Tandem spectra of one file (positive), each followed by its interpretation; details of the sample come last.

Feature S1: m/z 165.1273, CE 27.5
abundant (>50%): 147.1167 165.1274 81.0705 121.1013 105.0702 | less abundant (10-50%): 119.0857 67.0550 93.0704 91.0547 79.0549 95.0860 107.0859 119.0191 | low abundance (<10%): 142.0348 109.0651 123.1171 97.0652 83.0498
Ion formula C11H17O+; adduct and structure open. Class: Organooxygen compounds. Estimated probability 1.00.
Peak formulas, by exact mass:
- 67.0550 C5H7+ loss of C6H10O
- 79.0549 C6H7+ loss of C5H10O
- 81.0705 C6H9+ loss of C5H8O
- 83.0498 C5H7O+ loss of C6H10
- 91.0547 C7H7+ loss of C4H10O
- 93.0704 C7H9+ loss of C4H8O
- 95.0860 C7H11+ loss of C4H6O
- 97.0652 C6H9O+ loss of C5H8
- 105.0702 C8H9+ loss of C3H8O
- 107.0859 C8H11+ loss of C3H6O
- 109.0651 C7H9O+ loss of C4H8
- 119.0857 C9H11+ loss of C2H6O
- 121.1013 C9H13+ loss of C2H4O
- 123.1171 C9H15+ loss of C2H2O
- 147.1167 C11H15+ loss of H2O
- 165.1274 C11H17O+ (precursor)

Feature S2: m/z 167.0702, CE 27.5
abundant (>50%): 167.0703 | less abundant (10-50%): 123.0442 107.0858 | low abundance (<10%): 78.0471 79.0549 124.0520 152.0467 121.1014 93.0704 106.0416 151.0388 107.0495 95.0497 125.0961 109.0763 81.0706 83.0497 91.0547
Ion formula C9H11O3+; adduct and structure open. Estimated probability 1.00.
Peak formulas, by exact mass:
- 78.0471 C6H6+•
- 79.0549 C6H7+ loss of C3H4O3
- 81.0706 C6H9+ loss of C3H2O3
- 83.0497 C5H7O+ loss of C4H4O2
- 91.0547 C7H7+ loss of C2H4O3
- 93.0704 C7H9+ loss of C2H2O3
- 95.0497 C6H7O+ loss of C3H4O2
- 106.0416 C7H6O+•
- 107.0495 C7H7O+ loss of C2H4O2
- 123.0442 C7H7O2+ loss of C2H4O
- 124.0520 C7H8O2+•
- 151.0388 C8H7O3+ loss of CH4
- 152.0467 C8H8O3+•
- 167.0703 C9H11O3+ (precursor)

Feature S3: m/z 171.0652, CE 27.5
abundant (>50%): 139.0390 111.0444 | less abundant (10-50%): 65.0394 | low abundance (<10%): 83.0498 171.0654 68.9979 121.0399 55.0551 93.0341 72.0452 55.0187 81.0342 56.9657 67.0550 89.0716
Likely formula C8H10O4 ([M+H]+, ion C8H11O4+). Estimated probability 0.92.
Peak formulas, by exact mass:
- 55.0551 C4H7+ loss of C4H4O4
- 65.0394 C5H5+ loss of C3H6O4
- 68.9979 C3HO2+ loss of C5H10O2
- 83.0498 C5H7O+ loss of C3H4O3
- 111.0444 C6H7O2+ loss of C2H4O2
- 139.0390 C7H7O3+ loss of CH4O
- 171.0654 C8H11O4+ (precursor)

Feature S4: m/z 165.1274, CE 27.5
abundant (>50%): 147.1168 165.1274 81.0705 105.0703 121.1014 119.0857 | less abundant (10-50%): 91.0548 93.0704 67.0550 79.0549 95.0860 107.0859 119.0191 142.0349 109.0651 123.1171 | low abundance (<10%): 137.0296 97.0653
Ion formula C11H17O+; adduct and structure open. Class: Organooxygen compounds. Estimated probability 1.00.
Peak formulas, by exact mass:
- 67.0550 C5H7+ loss of C6H10O
- 79.0549 C6H7+ loss of C5H10O
- 81.0705 C6H9+ loss of C5H8O
- 91.0548 C7H7+ loss of C4H10O
- 93.0704 C7H9+ loss of C4H8O
- 95.0860 C7H11+ loss of C4H6O
- 97.0653 C6H9O+ loss of C5H8
- 105.0703 C8H9+ loss of C3H8O
- 107.0859 C8H11+ loss of C3H6O
- 109.0651 C7H9O+ loss of C4H8
- 119.0857 C9H11+ loss of C2H6O
- 121.1014 C9H13+ loss of C2H4O
- 123.1171 C9H15+ loss of C2H2O
- 147.1168 C11H15+ loss of H2O
- 165.1274 C11H17O+ (precursor)

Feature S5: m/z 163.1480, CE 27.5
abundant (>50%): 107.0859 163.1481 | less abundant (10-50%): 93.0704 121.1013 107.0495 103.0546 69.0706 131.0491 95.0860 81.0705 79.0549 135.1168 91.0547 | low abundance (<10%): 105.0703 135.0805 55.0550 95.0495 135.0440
Ion formula C12H19+; adduct and structure open. Estimated probability 1.00.
Peak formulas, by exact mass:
- 55.0550 C4H7+ loss of C8H12
- 69.0706 C5H9+ loss of C7H10
- 79.0549 C6H7+ loss of C6H12
- 81.0705 C6H9+ loss of C6H10
- 91.0547 C7H7+ loss of C5H12
- 93.0704 C7H9+ loss of C5H10
- 95.0860 C7H11+ loss of C5H8
- 105.0703 C8H9+ loss of C4H10
- 107.0859 C8H11+ loss of C4H8
- 121.1013 C9H13+ loss of C3H6
- 135.1168 C10H15+ loss of C2H4
- 163.1481 C12H19+ (precursor)

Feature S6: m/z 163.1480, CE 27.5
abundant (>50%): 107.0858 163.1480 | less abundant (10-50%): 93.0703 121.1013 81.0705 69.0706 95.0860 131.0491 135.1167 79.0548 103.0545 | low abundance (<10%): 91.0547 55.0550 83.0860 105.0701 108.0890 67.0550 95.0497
Ion formula C12H19+; adduct and structure open. Estimated probability 1.00.
Peak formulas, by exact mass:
- 55.0550 C4H7+ loss of C8H12
- 69.0706 C5H9+ loss of C7H10
- 79.0548 C6H7+ loss of C6H12
- 81.0705 C6H9+ loss of C6H10
- 83.0860 C6H11+ loss of C6H8
- 91.0547 C7H7+ loss of C5H12
- 93.0703 C7H9+ loss of C5H10
- 95.0860 C7H11+ loss of C5H8
- 105.0701 C8H9+ loss of C4H10
- 107.0858 C8H11+ loss of C4H8
- 121.1013 C9H13+ loss of C3H6
- 135.1167 C10H15+ loss of C2H4
- 163.1480 C12H19+ (precursor)

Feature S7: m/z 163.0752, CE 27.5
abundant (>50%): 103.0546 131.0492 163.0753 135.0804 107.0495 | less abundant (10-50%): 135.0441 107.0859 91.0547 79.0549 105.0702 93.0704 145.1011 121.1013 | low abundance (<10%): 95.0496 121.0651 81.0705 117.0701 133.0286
Ion formula C10H11O2+; adduct and structure open. Estimated probability 1.00.
Peak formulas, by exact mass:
- 79.0549 C6H7+ loss of C4H4O2
- 81.0705 C6H9+ loss of C4H2O2
- 91.0547 C7H7+ loss of C3H4O2
- 93.0704 C7H9+ loss of C3H2O2
- 95.0496 C6H7O+ loss of C4H4O
- 103.0546 C8H7+ loss of C2H4O2
- 105.0702 C8H9+ loss of C2H2O2
- 107.0495 C7H7O+ loss of C3H4O
- 107.0859 C8H11+ loss of C2O2
- 117.0701 C9H9+ loss of CH2O2
- 121.0651 C8H9O+ loss of C2H2O
- 131.0492 C9H7O+ loss of CH4O
- 133.0286 C8H5O2+ loss of C2H6
- 135.0441 C8H7O2+ loss of C2H4
- 135.0804 C9H11O+ loss of CO
- 163.0753 C10H11O2+ (precursor)

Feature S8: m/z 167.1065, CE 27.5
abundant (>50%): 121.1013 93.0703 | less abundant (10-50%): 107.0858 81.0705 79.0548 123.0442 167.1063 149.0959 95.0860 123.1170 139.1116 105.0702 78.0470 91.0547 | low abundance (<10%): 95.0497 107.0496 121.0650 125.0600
Ion formula C10H15O2+; adduct and structure open. Estimated probability 1.00.
Peak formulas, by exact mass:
- 78.0470 C6H6+•
- 79.0548 C6H7+ loss of C4H8O2
- 81.0705 C6H9+ loss of C4H6O2
- 91.0547 C7H7+ loss of C3H8O2
- 93.0703 C7H9+ loss of C3H6O2
- 95.0497 C6H7O+ loss of C4H8O
- 95.0860 C7H11+ loss of C3H4O2
- 105.0702 C8H9+ loss of C2H6O2
- 107.0496 C7H7O+ loss of C3H8O
- 107.0858 C8H11+ loss of C2H4O2
- 121.0650 C8H9O+ loss of C2H6O
- 121.1013 C9H13+ loss of CH2O2
- 123.0442 C7H7O2+ loss of C3H8
- 123.1170 C9H15+ loss of CO2
- 125.0600 C7H9O2+ loss of C3H6
- 139.1116 C9H15O+ loss of CO
- 149.0959 C10H13O+ loss of H2O
- 167.1063 C10H15O2+ (precursor)

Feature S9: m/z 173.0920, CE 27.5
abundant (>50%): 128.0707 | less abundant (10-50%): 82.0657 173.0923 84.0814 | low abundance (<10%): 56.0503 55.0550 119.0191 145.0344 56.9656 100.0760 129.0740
Ion formula C7H13N2O3+; adduct and structure open. Class: Carboxylic acids and derivatives. Estimated probability 1.00.
Peak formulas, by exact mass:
- 55.0550 C4H7+ loss of C3H6N2O3
- 56.0503 C3H6N+ loss of C4H7NO3
- 82.0657 C5H8N+ loss of C2H5NO3
- 84.0814 C5H10N+ loss of C2H3NO3
- 128.0707 C6H10NO2+ loss of CH3NO
- 173.0923 C7H13N2O3+ (precursor)

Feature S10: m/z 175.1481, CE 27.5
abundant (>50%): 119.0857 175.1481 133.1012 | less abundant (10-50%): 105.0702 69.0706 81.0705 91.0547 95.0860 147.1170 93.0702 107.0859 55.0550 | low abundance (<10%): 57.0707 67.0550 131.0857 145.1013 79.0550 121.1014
Ion formula C13H19+; adduct and structure open. Estimated probability 1.00.
Chance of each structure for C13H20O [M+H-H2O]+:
- 2,5,5-trimethyl-1,3,6,7-tetrahydronaphthalen-2-ol, CC1(O)CC=C2C(=CCCC2(C)C)C1 (0.12)
- CC1=CC2=CC(O)CC(C)(C)C2CC1 (in silico) (0.03)
- something else (0.85)
Peak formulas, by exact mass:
- 55.0550 C4H7+ loss of C9H12
- 57.0707 C4H9+ loss of C9H10
- 67.0550 C5H7+ loss of C8H12
- 69.0706 C5H9+ loss of C8H10
- 79.0550 C6H7+ loss of C7H12
- 81.0705 C6H9+ loss of C7H10
- 91.0547 C7H7+ loss of C6H12
- 93.0702 C7H9+ loss of C6H10
- 95.0860 C7H11+ loss of C6H8
- 105.0702 C8H9+ loss of C5H10
- 107.0859 C8H11+ loss of C5H8
- 119.0857 C9H11+ loss of C4H8
- 121.1014 C9H13+ loss of C4H6
- 131.0857 C10H11+ loss of C3H8
- 133.1012 C10H13+ loss of C3H6
- 145.1013 C11H13+ loss of C2H6
- 147.1170 C11H15+ loss of C2H4
- 175.1481 C13H19+ (precursor)

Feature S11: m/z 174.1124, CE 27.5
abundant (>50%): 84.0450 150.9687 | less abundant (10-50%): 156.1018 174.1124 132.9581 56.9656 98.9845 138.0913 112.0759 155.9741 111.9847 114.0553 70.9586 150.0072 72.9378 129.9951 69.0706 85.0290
Ion formula C8H16NO3+; adduct and structure open. Estimated probability 0.99.
Chance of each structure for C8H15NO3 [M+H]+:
- swainsonine, OC1CN2CCCC(O)C2C1O (0.23)
- 2-[(2S)-5,5-dimethylmorpholin-2-yl]acetic acid, CC1(C)COC(CC(=O)O)CN1 (0.15)
- something else (0.62)
Peak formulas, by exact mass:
- 69.0706 C5H9+ loss of C3H7NO3
- 84.0450 C4H6NO+ loss of C4H10O2
- 85.0290 C4H5O2+ loss of C4H11NO
- 112.0759 C6H10NO+ loss of C2H6O2
- 114.0553 C5H8NO2+ loss of C3H8O
- 138.0913 C8H12NO+ loss of 2 H2O
- 156.1018 C8H14NO2+ loss of H2O
- 174.1124 C8H16NO3+ (precursor)

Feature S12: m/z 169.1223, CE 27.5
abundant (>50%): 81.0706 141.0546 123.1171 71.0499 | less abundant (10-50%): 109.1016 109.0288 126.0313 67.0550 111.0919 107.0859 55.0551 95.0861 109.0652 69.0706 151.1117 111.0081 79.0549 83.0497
Ion formula C10H17O2+; adduct and structure open. Estimated probability 1.00.
Peak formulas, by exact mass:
- 55.0551 C4H7+ loss of C6H10O2
- 67.0550 C5H7+ loss of C5H10O2
- 69.0706 C5H9+ loss of C5H8O2
- 71.0499 C4H7O+ loss of C6H10O
- 79.0549 C6H7+ loss of C4H10O2
- 81.0706 C6H9+ loss of C4H8O2
- 83.0497 C5H7O+ loss of C5H10O
- 95.0861 C7H11+ loss of C3H6O2
- 107.0859 C8H11+ loss of C2H6O2
- 109.0652 C7H9O+ loss of C3H8O
- 109.1016 C8H13+ loss of C2H4O2
- 123.1171 C9H15+ loss of CH2O2
- 151.1117 C10H15O+ loss of H2O

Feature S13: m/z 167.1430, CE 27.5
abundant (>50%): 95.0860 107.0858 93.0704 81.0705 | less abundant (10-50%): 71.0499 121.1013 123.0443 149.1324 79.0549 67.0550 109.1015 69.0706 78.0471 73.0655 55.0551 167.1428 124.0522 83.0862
Likely formula C11H18O ([M+H]+, ion C11H19O+). Estimated probability 0.97.
Chance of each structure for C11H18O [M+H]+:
- 2-(4-methylcyclohex-3-en-1-yl)but-3-en-2-ol, C=CC(C)(O)C1CC=C(C)CC1 (0.25)
- Nopol, CC1(C)C2CC=C(CCO)C1C2 (0.05)
- something else (0.70)
Peak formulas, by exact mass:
- 55.0551 C4H7+ loss of C7H12O
- 67.0550 C5H7+ loss of C6H12O
- 69.0706 C5H9+ loss of C6H10O
- 71.0499 C4H7O+ loss of C7H12
- 73.0655 C4H9O+ loss of C7H10
- 78.0471 C6H6+•
- 79.0549 C6H7+ loss of C5H12O
- 81.0705 C6H9+ loss of C5H10O
- 83.0862 C6H11+ loss of C5H8O
- 93.0704 C7H9+ loss of C4H10O
- 95.0860 C7H11+ loss of C4H8O
- 107.0858 C8H11+ loss of C3H8O
- 109.1015 C8H13+ loss of C3H6O
- 121.1013 C9H13+ loss of C2H6O
- 149.1324 C11H17+ loss of H2O
- 167.1428 C11H19O+ (precursor)

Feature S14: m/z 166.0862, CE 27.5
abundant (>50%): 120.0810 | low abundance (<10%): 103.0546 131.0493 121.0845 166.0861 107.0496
Putatively Phenylalanine (C9H11NO2, [M+H]+): c1(CC(N)C(=O)O)ccccc1. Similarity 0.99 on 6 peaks.
Peak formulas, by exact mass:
- 103.0546 C8H7+ loss of CH5NO2
- 107.0496 C7H7O+ loss of C2H5NO
- 120.0810 C8H10N+ loss of CH2O2
- 131.0493 C9H7O+ loss of H2O + NH3
- 166.0861 C9H12NO2+ (precursor)

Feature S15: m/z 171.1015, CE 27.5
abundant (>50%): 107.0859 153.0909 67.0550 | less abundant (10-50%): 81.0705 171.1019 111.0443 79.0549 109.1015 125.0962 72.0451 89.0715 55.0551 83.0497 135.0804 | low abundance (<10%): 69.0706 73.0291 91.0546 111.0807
Likely formula C9H14O3 ([M+H]+, ion C9H15O3+). Estimated probability 0.97.
Peak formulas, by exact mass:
- 55.0551 C4H7+ loss of C5H8O3
- 67.0550 C5H7+ loss of C4H8O3
- 69.0706 C5H9+ loss of C4H6O3
- 73.0291 C3H5O2+ loss of C6H10O
- 79.0549 C6H7+ loss of C3H8O3
- 81.0705 C6H9+ loss of C3H6O3
- 83.0497 C5H7O+ loss of C4H8O2
- 91.0546 C7H7+ loss of C2H8O3
- 107.0859 C8H11+ loss of CH2O2 + H2O
- 109.1015 C8H13+ loss of CH2O3
- 111.0443 C6H7O2+ loss of C3H8O
- 111.0807 C7H11O+ loss of C2H4O2
- 125.0962 C8H13O+ loss of CH2O2
- 135.0804 C9H11O+ loss of 2 H2O
- 153.0909 C9H13O2+ loss of H2O
- 171.1019 C9H15O3+ (precursor)

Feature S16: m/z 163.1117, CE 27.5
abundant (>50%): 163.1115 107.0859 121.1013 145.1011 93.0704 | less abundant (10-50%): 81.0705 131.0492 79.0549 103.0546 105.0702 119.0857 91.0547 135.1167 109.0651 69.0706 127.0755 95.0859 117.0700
Ion formula C11H15O+; adduct and structure open. Estimated probability 1.00.
Peak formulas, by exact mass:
- 69.0706 C5H9+ loss of C6H6O
- 79.0549 C6H7+ loss of C5H8O
- 81.0705 C6H9+ loss of C5H6O
- 91.0547 C7H7+ loss of C4H8O
- 93.0704 C7H9+ loss of C4H6O
- 95.0859 C7H11+ loss of C4H4O
- 103.0546 C8H7+ loss of C3H8O
- 105.0702 C8H9+ loss of C3H6O
- 107.0859 C8H11+ loss of C3H4O
- 109.0651 C7H9O+ loss of C4H6
- 117.0700 C9H9+ loss of C2H6O
- 119.0857 C9H11+ loss of C2H4O
- 121.1013 C9H13+ loss of C2H2O
- 135.1167 C10H15+ loss of CO
- 145.1011 C11H13+ loss of H2O
- 163.1115 C11H15O+ (precursor)

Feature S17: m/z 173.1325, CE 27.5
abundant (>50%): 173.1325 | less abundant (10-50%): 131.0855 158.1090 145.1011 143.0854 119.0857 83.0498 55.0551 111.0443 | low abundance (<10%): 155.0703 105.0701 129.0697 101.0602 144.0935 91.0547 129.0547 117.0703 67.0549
Ion formula C13H17+; adduct and structure open. Estimated probability 1.00.
Peak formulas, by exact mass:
- 55.0551 C4H7+ loss of C9H10
- 67.0549 C5H7+ loss of C8H10
- 91.0547 C7H7+ loss of C6H10
- 105.0701 C8H9+ loss of C5H8
- 117.0703 C9H9+ loss of C4H8
- 119.0857 C9H11+ loss of C4H6
- 129.0697 C10H9+ loss of C3H8
- 131.0855 C10H11+ loss of C3H6
- 143.0854 C11H11+ loss of C2H6
- 144.0935 C11H12+•
- 145.1011 C11H13+ loss of C2H4
- 158.1090 C12H14+•
- 173.1325 C13H17+ (precursor)

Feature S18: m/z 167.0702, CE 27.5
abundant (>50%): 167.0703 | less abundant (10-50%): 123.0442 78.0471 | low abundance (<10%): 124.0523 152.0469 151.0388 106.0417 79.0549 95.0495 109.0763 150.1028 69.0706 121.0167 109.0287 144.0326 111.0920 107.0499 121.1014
Ion formula C9H11O3+; adduct and structure open. Estimated probability 1.00.
Peak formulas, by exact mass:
- 69.0706 C5H9+ loss of C4H2O3
- 78.0471 C6H6+•
- 79.0549 C6H7+ loss of C3H4O3
- 95.0495 C6H7O+ loss of C3H4O2
- 106.0417 C7H6O+•
- 107.0499 C7H7O+ loss of C2H4O2
- 109.0287 C6H5O2+ loss of C3H6O
- 123.0442 C7H7O2+ loss of C2H4O
- 124.0523 C7H8O2+•
- 151.0388 C8H7O3+ loss of CH4
- 152.0469 C8H8O3+•
- 167.0703 C9H11O3+ (precursor)

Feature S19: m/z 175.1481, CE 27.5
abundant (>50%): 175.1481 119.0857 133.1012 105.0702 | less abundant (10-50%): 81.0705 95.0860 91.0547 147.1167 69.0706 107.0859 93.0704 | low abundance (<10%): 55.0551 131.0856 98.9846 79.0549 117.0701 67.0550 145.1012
Ion formula C13H19+; adduct and structure open. Estimated probability 1.00.
Chance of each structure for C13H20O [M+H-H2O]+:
- 2,5,5-trimethyl-1,3,6,7-tetrahydronaphthalen-2-ol, CC1(O)CC=C2C(=CCCC2(C)C)C1 (0.12)
- CC1=CC2=CC(O)CC(C)(C)C2CC1 (in silico) (0.03)
- something else (0.85)
Peak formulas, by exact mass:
- 55.0551 C4H7+ loss of C9H12
- 67.0550 C5H7+ loss of C8H12
- 69.0706 C5H9+ loss of C8H10
- 79.0549 C6H7+ loss of C7H12
- 81.0705 C6H9+ loss of C7H10
- 91.0547 C7H7+ loss of C6H12
- 93.0704 C7H9+ loss of C6H10
- 95.0860 C7H11+ loss of C6H8
- 105.0702 C8H9+ loss of C5H10
- 107.0859 C8H11+ loss of C5H8
- 117.0701 C9H9+ loss of C4H10
- 119.0857 C9H11+ loss of C4H8
- 131.0856 C10H11+ loss of C3H8
- 133.1012 C10H13+ loss of C3H6
- 145.1012 C11H13+ loss of C2H6
- 147.1167 C11H15+ loss of C2H4
- 175.1481 C13H19+ (precursor)

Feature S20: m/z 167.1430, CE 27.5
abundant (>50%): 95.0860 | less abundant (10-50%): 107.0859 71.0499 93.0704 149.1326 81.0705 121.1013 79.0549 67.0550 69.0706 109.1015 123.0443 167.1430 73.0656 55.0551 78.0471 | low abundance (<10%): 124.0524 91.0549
Likely formula C11H18O ([M+H]+, ion C11H19O+). Estimated probability 0.97.
Chance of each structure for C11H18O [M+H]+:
- 2-(4-methylcyclohex-3-en-1-yl)but-3-en-2-ol, C=CC(C)(O)C1CC=C(C)CC1 (0.25)
- Nopol, CC1(C)C2CC=C(CCO)C1C2 (0.05)
- something else (0.70)
Peak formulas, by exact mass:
- 55.0551 C4H7+ loss of C7H12O
- 67.0550 C5H7+ loss of C6H12O
- 69.0706 C5H9+ loss of C6H10O
- 71.0499 C4H7O+ loss of C7H12
- 73.0656 C4H9O+ loss of C7H10
- 78.0471 C6H6+•
- 79.0549 C6H7+ loss of C5H12O
- 81.0705 C6H9+ loss of C5H10O
- 91.0549 C7H7+ loss of C4H12O
- 93.0704 C7H9+ loss of C4H10O
- 95.0860 C7H11+ loss of C4H8O
- 107.0859 C8H11+ loss of C3H8O
- 109.1015 C8H13+ loss of C3H6O
- 121.1013 C9H13+ loss of C2H6O
- 149.1326 C11H17+ loss of H2O
- 167.1430 C11H19O+ (precursor)

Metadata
Study organism: Lespedeza thunbergii subsp. Formosa
MS platform: Q Exactive
Study: Reference metabolome of Lespedeza thunbergii subsp. Formosa, several tissues, redundant spectra removed
